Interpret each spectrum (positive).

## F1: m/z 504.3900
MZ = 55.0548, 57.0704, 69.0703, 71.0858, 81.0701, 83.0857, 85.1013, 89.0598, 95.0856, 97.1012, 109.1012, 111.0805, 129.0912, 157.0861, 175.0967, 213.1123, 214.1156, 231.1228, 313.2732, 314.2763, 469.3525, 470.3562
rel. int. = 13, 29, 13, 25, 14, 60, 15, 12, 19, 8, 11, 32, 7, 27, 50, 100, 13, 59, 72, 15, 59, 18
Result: Ion C27H54NO7+, likely [M+NH4]+ of C27H50O7; structure open. Class: Glycerolipids. It comes off at 315 s.
Peak assignments: m/z 55.0548 C4H7+; m/z 57.0704 C4H9+; m/z 69.0703 C5H9+; m/z 71.0858 C5H11+; m/z 81.0701 C6H9+; m/z 83.0857 C6H11+; m/z 85.1013 C6H13+; m/z 95.0856 C7H11+; m/z 97.1012 C7H13+; m/z 109.1012 C8H13+; m/z 111.0805 C7H11O+; m/z 129.0912 C7H13O2+; m/z 157.0861 C8H13O3+; m/z 175.0967 C8H15O4+; m/z 213.1123 C11H17O4+; m/z 231.1228 C11H19O5+; m/z 313.2732 C19H37O3+; m/z 469.3525 C27H49O6+ (H2O + NH3 lost)

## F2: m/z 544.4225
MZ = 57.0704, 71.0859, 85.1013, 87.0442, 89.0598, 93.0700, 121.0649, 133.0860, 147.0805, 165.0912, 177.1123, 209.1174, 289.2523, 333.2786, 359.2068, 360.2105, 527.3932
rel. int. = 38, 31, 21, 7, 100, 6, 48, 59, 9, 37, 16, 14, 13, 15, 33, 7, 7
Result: Ion C30H58NO7+, likely [M+NH4]+ of C30H54O7; structure open. It comes off at 301 s.
Peak assignments: m/z 57.0704 C4H9+; m/z 71.0859 C5H11+; m/z 85.1013 C6H13+; m/z 87.0442 C4H7O2+; m/z 93.0700 C7H9+; m/z 121.0649 C8H9O+; m/z 147.0805 C10H11O+; m/z 165.0912 C10H13O2+; m/z 209.1174 C12H17O3+; m/z 289.2523 C20H33O+; m/z 359.2068 C18H31O7+; m/z 527.3932 C30H55O7+ (NH3 lost)

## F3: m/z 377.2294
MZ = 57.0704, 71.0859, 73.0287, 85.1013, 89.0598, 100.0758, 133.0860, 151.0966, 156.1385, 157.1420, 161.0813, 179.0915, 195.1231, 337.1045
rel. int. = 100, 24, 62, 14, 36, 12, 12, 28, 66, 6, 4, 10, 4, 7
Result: Composition C22H33O5+; not identified further. May be an in-source fragment. It comes off at 313 s.
Peak assignments: m/z 57.0704 C4H9+; m/z 71.0859 C5H11+; m/z 73.0287 C3H5O2+; m/z 85.1013 C6H13+; m/z 151.0966 C6H15O4+; m/z 161.0813 C7H13O4+; m/z 179.0915 C7H15O5+; m/z 195.1231 C8H19O5+

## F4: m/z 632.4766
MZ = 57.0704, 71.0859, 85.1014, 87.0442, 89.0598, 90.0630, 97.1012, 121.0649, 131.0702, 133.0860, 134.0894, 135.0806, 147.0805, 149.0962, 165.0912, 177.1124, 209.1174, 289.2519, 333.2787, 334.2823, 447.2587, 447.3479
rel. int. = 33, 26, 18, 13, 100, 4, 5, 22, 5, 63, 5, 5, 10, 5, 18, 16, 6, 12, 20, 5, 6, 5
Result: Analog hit: Nonoxynol-9 | CCCCCCCCCc1ccc(OCCOCCOCCOCCOCCOCCOCCOCCOCCO)cc1 | [M+NH4]+ | delta -1.9793 | +CH2 -O. That gives C34H62O9 ([M+NH4]+). The link is tentative. It comes off at 302 s.
Peak assignments: m/z 57.0704 C4H9+; m/z 71.0859 C5H11+; m/z 85.1014 C6H13+; m/z 87.0442 C4H7O2+; m/z 121.0649 C8H9O+; m/z 131.0702 C6H11O3+; m/z 135.0806 C9H11O+; m/z 147.0805 C10H11O+; m/z 149.0962 C10H13O+; m/z 165.0912 C10H13O2+; m/z 209.1174 C12H17O3+; m/z 289.2519 C20H33O+; m/z 333.2787 C22H37O2+

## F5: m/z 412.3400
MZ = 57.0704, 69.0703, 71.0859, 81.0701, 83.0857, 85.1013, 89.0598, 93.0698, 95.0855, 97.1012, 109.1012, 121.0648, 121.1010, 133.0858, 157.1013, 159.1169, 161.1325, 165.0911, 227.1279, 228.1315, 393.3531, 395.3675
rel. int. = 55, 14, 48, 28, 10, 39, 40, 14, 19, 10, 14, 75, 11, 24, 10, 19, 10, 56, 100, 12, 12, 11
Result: Ion C24H46NO4+, likely [M+NH4]+ of C24H42O4; structure open. It comes off at 306 s.
Peak assignments: m/z 57.0704 C4H9+; m/z 69.0703 C5H9+; m/z 71.0859 C5H11+; m/z 81.0701 C6H9+; m/z 83.0857 C6H11+; m/z 85.1013 C6H13+; m/z 93.0698 C7H9+; m/z 95.0855 C7H11+; m/z 97.1012 C7H13+; m/z 109.1012 C8H13+; m/z 121.0648 C8H9O+; m/z 121.1010 C9H13+; m/z 157.1013 C12H13+; m/z 159.1169 C12H15+; m/z 161.1325 C12H17+; m/z 165.0911 C10H13O2+; m/z 227.1279 C12H19O4+
Possible structures for C24H42O4 [M+NH4]+ (probability): 2-[2-(2-dodecoxyethoxy)ethoxy]ethoxybenzene, CCCCCCCCCCCCOCCOCCOCCOc1ccccc1 16%; none of these 84%

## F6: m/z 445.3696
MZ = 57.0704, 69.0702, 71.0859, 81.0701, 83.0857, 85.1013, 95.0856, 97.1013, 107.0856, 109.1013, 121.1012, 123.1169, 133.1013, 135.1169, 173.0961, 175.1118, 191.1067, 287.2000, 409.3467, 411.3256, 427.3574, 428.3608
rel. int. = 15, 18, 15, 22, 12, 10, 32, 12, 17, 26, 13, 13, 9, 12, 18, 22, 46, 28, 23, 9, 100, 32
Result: Ion C29H49O3+, likely [M+H]+ of C29H48O3; structure open. Class: Steroids and steroid derivatives. It comes off at 317 s.
Peak assignments: m/z 57.0704 C4H9+; m/z 69.0702 C5H9+; m/z 71.0859 C5H11+; m/z 81.0701 C6H9+; m/z 83.0857 C6H11+; m/z 85.1013 C6H13+; m/z 95.0856 C7H11+; m/z 97.1013 C7H13+; m/z 107.0856 C8H11+; m/z 109.1013 C8H13+; m/z 121.1012 C9H13+; m/z 123.1169 C9H15+; m/z 133.1013 C10H13+; m/z 135.1169 C10H15+; m/z 173.0961 C12H13O+; m/z 175.1118 C12H15O+; m/z 191.1067 C12H15O2+; m/z 287.2000 C19H27O2+; m/z 409.3467 C29H45O+ (2 H2O lost); m/z 411.3256 C28H43O2+ (CH6O lost); m/z 427.3574 C29H47O2+ (H2O lost)

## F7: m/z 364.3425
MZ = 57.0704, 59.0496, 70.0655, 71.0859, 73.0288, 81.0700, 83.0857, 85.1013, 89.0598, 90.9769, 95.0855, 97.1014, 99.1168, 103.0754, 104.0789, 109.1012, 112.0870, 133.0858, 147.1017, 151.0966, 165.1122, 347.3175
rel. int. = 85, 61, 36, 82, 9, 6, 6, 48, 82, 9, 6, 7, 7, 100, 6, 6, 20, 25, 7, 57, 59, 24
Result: Composition C20H46NO4+; not identified further. Class: Organooxygen compounds. It comes off at 311 s.
Peak assignments: m/z 57.0704 C4H9+; m/z 59.0496 C3H7O+; m/z 71.0859 C5H11+; m/z 73.0288 C3H5O2+; m/z 81.0700 C6H9+; m/z 83.0857 C6H11+; m/z 85.1013 C6H13+; m/z 95.0855 C7H11+; m/z 97.1014 C7H13+; m/z 99.1168 C7H15+; m/z 103.0754 C5H11O2+; m/z 109.1012 C8H13+; m/z 147.1017 C7H15O3+; m/z 151.0966 C6H15O4+; m/z 165.1122 C7H17O4+; m/z 347.3175 C20H43O4+ (NH3 lost)

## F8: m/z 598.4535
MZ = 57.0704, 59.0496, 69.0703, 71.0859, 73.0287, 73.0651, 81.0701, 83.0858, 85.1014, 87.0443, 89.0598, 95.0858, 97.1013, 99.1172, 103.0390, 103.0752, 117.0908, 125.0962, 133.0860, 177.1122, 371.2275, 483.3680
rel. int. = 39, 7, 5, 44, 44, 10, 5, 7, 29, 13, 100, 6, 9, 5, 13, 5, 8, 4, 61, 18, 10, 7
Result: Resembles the [M+NH4]+ spectrum of Polidocanol (CCCCCCCCCCCCOCCOCCOCCOCCOCCOCCOCCOCCOCCO, m/z 600.4681); the precursor differs by -H2. That gives C30H60O10 ([M+NH4]+). The link is tentative. It comes off at 304 s.
Peak assignments: m/z 57.0704 C4H9+; m/z 69.0703 C5H9+; m/z 71.0859 C5H11+; m/z 73.0651 C4H9O+; m/z 81.0701 C6H9+; m/z 83.0858 C6H11+; m/z 85.1014 C6H13+; m/z 87.0443 C4H7O2+; m/z 89.0598 C4H9O2+; m/z 95.0858 C7H11+; m/z 97.1013 C7H13+; m/z 99.1172 C7H15+; m/z 117.0908 C6H13O2+; m/z 133.0860 C6H13O3+; m/z 177.1122 C8H17O4+

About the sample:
Species: Homo sapiens
Mass spectrometer: Q Exactive
Study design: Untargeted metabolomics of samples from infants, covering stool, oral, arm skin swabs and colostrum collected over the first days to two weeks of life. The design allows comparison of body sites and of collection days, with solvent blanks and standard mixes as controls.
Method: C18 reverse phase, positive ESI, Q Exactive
Extract: ethanol-water (9:1)
Time: day 1
Material: oral cavity swab
